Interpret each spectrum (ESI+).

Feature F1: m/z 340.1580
(81.0336 21) (C5H5O+)
(83.0856 25) (C6H11+)
(86.0060 44) (C3H4NS+)
(88.0393 25) (C3H6NO2+)
(91.0542 19) (C7H7+)
(105.0699 20) (C8H9+)
(123.0262 13) (C7H7S+)
(132.0114 100) (C4H6NO2S+)
(133.1012 26) (C10H13+)
(151.1118 62) (C10H15O+)
(178.0583 17)
(304.1364 14) (C17H22NO2S+)
(322.1469 70) (C17H24NO3S+)
(340.1576 69) (C17H26NO4S+ precursor)
ID: Best ion formula, uncertain: C17H26NO4S+. Confidence 0.59. It comes off at 8.1 min.

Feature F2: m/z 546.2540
(70.0655 18) (C4H8N+)
(79.0544 15) (C6H7+)
(107.0491 18) (C7H7O+)
(109.1012 25) (C8H13+)
(125.0597 41) (C7H9O2+)
(137.0961 67) (C9H13O+)
(142.0863 97) (C7H12NO2+)
(147.0804 19) (C10H11O+)
(160.0969 41) (C7H14NO3+)
(161.0961 100) (C11H13O+)
(165.0910 94) (C10H13O2+)
(207.1016 68) (C12H15O3+)
(225.1122 21) (C12H17O4+)
(546.2538 40) (C25H40NO12+ precursor)
ID: Ion formula C25H40NO12+; adduct and structure open. Confidence 0.92. It comes off at 7.9 min.

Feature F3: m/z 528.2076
(70.0654 6) (C4H8N+)
(91.0543 5) (C7H7+)
(119.0492 15) (C8H7O+)
(125.0598 8) (C7H9O2+)
(142.0863 20) (C7H12NO2+)
(147.0441 16) (C9H7O2+)
(160.0969 8) (C7H14NO3+)
(175.0390 42) (C10H7O3+)
(207.0653 100) (C11H11O4+)
(351.1075 5) (C17H19O8+)
(369.1188 4) (C17H21O9+)
ID: Ion formula C24H34NO12+; adduct and structure open. Confidence 0.94. It comes off at 7.8 min.

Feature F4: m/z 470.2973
(70.0654 100) (C4H8N+)
(86.0965 44) (C5H12N+)
(110.0713 11) (C5H8N3+)
(120.0808 15) (C8H10N+)
(130.0499 22) (C5H8NO3+)
(147.0764 41) (C5H11N2O3+)
(163.0387 7) (C9H7O3+)
(173.0920 7) (C7H13N2O3+)
(183.1492 52) (C10H19N2O+)
(211.1441 39) (C11H19N2O2+)
(260.1604 15) (C11H22N3O4+)
(324.2275 12) (C17H30N3O3+)
(357.2135 23) (C16H29N4O5+)
(470.2971 50) (C22H40N5O6+ precursor)
ID: C22H40N5O6+; most likely C22H39N5O6 as [M+H]+. No structure assigned. Class: Polypeptides. Confidence 0.98. It comes off at 7.9 min.

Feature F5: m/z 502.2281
(79.0544 7) (C6H7+)
(81.0336 6) (C5H5O+)
(98.0600 5) (C5H8NO+)
(107.0855 16) (C8H11+)
(117.0698 4) (C9H9+)
(125.0597 20) (C7H9O2+)
(135.0804 100) (C9H11O+)
(142.0863 50) (C7H12NO2+)
(160.0969 21) (C7H14NO3+)
(163.0754 47) (C10H11O2+)
(181.0859 28) (C10H13O3+)
(325.1277 9) (C16H21O7+)
(343.1390 7) (C16H23O8+)
(502.2279 10) (C23H36NO11+ precursor)
ID: Best ion formula, uncertain: C23H36NO11+. Confidence 0.66. It comes off at 7.9 min.

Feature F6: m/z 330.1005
(72.0810 9) (C4H10N+)
(81.0700 6) (C6H9+)
(84.0808 7) (C5H10N+)
(116.1070 46) (C6H14NO+)
(122.0270 7) (C3H8NO2S+)
(123.1168 11) (C9H15+)
(136.0618 8)
(149.0598 15) (C9H9O2+)
(177.0547 67) (C10H9O3+)
(184.0190 7)
(185.0268 12) (C8H9O3S+)
(199.0423 11) (C9H11O3S+)
(209.0810 100) (C11H13O4+)
(241.0529 19) (C11H13O4S+)
ID: C14H20NO6S+; most likely C14H19NO6S as [M+H]+. No structure assigned. Confidence 0.92. It comes off at 8.0 min.

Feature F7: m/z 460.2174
(70.0654 10) (C4H8N+)
(81.0700 21) (C6H9+)
(84.0808 25) (C5H10N+)
(86.0965 20) (C5H12N+)
(99.0441 19) (C5H7O2+)
(102.0913 17) (C5H12NO+)
(123.1168 40) (C9H15+)
(145.0496 43) (C6H9O4+)
(147.0440 70) (C9H7O2+)
(202.1073 100) (C9H16NO4+)
(203.0549 16) (C8H11O6+)
(260.1125 46) (C11H18NO6+)
(298.1068 9)
(460.2179 76) (C21H34NO10+ precursor)
ID: Best ion formula, uncertain: C21H34NO10+. Confidence 0.58. It comes off at 7.9 min.

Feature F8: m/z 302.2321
(72.0809 14) (C4H10N+)
(79.0543 8) (C6H7+)
(81.0700 24) (C6H9+)
(86.0965 46) (C5H12N+)
(91.0543 8) (C7H7+)
(93.0700 12) (C7H9+)
(95.0855 12) (C7H11+)
(121.1010 8) (C9H13+)
(123.1167 13) (C9H15+)
(143.1181 12)
(153.0182 17)
(266.2115 22) (C16H28NO2+)
(284.2215 34) (C16H30NO3+)
(302.2319 100) (C16H32NO4+ precursor)
ID: C16H32NO4+; most likely C16H31NO4 as [M+H]+. No structure assigned. Confidence 0.79. It comes off at 8.0 min.

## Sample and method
Organism or sample type: Solanum lycopersicum
Instrument: Q Exactive
Run details: method: Scherzo column, positive ESI, Q Exactive; extract: methanol-water (1:1); material: Stem
Title: Tomato Endophyte Positive Mode
Keywords: Tomato, Endophyte
